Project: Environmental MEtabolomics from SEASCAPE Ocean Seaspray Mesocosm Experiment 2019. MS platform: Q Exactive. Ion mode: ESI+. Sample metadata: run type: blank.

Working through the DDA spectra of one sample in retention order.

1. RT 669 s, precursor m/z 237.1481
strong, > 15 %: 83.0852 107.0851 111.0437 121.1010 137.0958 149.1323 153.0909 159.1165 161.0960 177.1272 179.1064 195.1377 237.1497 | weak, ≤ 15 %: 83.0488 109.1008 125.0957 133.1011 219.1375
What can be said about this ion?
Unknown.

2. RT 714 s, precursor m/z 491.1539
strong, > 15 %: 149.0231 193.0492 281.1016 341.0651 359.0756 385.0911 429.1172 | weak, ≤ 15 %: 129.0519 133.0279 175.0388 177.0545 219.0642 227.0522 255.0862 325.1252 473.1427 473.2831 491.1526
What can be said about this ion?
Ion formula C24H27O11+; adduct and structure open.
Peak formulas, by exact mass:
  149.0231 C8H5O3+
  175.0388 C10H7O3+
  193.0492 C10H9O4+
  255.0862 C12H15O6+
  281.1016 C14H17O6+
  341.0651 C18H13O7+
  359.0756 C18H15O8+
  385.0911 C20H17O8+
  429.1172 C22H21O9+ (C2H6O2 lost)
  473.1427 C24H25O10+ (H2O lost)
  491.1526 C24H27O11+ (precursor)

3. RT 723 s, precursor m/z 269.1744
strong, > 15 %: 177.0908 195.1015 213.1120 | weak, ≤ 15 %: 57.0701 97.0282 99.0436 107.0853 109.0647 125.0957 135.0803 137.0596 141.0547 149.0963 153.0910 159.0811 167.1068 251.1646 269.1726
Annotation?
Ion formula C15H25O4+; adduct and structure open.
Peak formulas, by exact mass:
  97.0282 C5H5O2+
  135.0803 C9H11O+
  137.0596 C8H9O2+
  153.0910 C9H13O2+
  195.1015 C11H15O3+ (C4H10O lost)
  213.1120 C11H17O4+ (C4H8 lost)
  269.1726 C15H25O4+ (precursor)

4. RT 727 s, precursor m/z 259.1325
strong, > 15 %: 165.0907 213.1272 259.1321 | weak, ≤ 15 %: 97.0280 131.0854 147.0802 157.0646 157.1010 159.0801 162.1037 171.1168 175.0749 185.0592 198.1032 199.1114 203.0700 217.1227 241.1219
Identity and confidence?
Ion formula C16H19O3+; adduct and structure open.
Peak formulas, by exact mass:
  97.0280 C5H5O2+
  131.0854 C10H11+
  147.0802 C10H11O+
  157.0646 C11H9O+
  157.1010 C12H13+
  159.0801 C11H11O+
  162.1037 C11H14O+•
  165.0907 C10H13O2+ (C6H6O lost)
  171.1168 C13H15+ (C3H4O3 lost)
  175.0749 C11H11O2+ (C5H8O lost)
  185.0592 C12H9O2+ (C4H10O lost)
  198.1032 C14H14O+•
  199.1114 C14H15O+ (C2H4O2 lost)
  203.0700 C12H11O3+ (C4H8 lost)
  213.1272 C15H17O+ (CH2O2 lost)
  217.1227 C14H17O2+ (C2H2O lost)
  241.1219 C16H17O2+ (H2O lost)
  259.1321 C16H19O3+ (precursor)

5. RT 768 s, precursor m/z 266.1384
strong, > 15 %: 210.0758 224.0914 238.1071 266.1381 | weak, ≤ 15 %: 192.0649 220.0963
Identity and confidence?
Ion formula C14H20NO4+; adduct and structure open.
Peak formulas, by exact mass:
  192.0649 C10H10NO3+ (C4H10O lost)
  210.0758 C10H12NO4+ (C4H8 lost)
  220.0963 C12H14NO3+ (C2H6O lost)
  224.0914 C11H14NO4+ (C3H6 lost)
  238.1071 C12H16NO4+ (C2H4 lost)
  266.1381 C14H20NO4+ (precursor)

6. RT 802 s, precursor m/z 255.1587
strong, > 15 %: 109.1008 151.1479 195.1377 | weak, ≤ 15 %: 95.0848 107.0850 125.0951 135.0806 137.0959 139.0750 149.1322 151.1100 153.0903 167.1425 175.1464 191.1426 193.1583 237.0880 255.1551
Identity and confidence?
Ion formula C14H23O4+; adduct and structure open.
Peak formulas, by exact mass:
  109.1008 C8H13+
  135.0806 C9H11O+
  137.0959 C9H13O+
  139.0750 C8H11O2+
  149.1322 C11H17+
  151.1479 C11H19+
  153.0903 C9H13O2+
  167.1425 C11H19O+ (C3H4O3 lost)
  191.1426 C13H19O+ (CH2O2 + H2O lost)
  193.1583 C13H21O+ (CH2O3 lost)
  195.1377 C12H19O2+ (C2H4O2 lost)

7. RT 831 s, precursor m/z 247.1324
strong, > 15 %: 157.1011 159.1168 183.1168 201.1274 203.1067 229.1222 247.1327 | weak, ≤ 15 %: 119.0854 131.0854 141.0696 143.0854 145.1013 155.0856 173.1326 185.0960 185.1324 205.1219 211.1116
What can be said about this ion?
Ion formula C15H19O3+; adduct and structure open. Class: Prenol lipids.
Peak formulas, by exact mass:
  119.0854 C9H11+
  131.0854 C10H11+
  141.0696 C11H9+
  143.0854 C11H11+
  145.1013 C11H13+
  155.0856 C12H11+ (C3H8O3 lost)
  157.1011 C12H13+ (C3H6O3 lost)
  159.1168 C12H15+ (C3H4O3 lost)
  173.1326 C13H17+ (C2H2O3 lost)
  183.1168 C14H15+ (CH2O2 + H2O lost)
  185.0960 C13H13O+ (C2H6O2 lost)
  185.1324 C14H17+ (CH2O3 lost)
  201.1274 C14H17O+ (CH2O2 lost)
  203.1067 C13H15O2+ (C2H4O lost)
  205.1219 C13H17O2+ (C2H2O lost)
  211.1116 C15H15O+ (2 H2O lost)
  229.1222 C15H17O2+ (H2O lost)
  247.1327 C15H19O3+ (precursor)

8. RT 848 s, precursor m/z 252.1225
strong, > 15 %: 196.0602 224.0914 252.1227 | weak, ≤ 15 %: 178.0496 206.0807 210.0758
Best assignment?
Ion formula C13H18NO4+; adduct and structure open. Class: Pyridines and derivatives.
Peak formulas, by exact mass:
  196.0602 C9H10NO4+ (C4H8 lost)
  224.0914 C11H14NO4+ (C2H4 lost)
  252.1227 C13H18NO4+ (precursor)
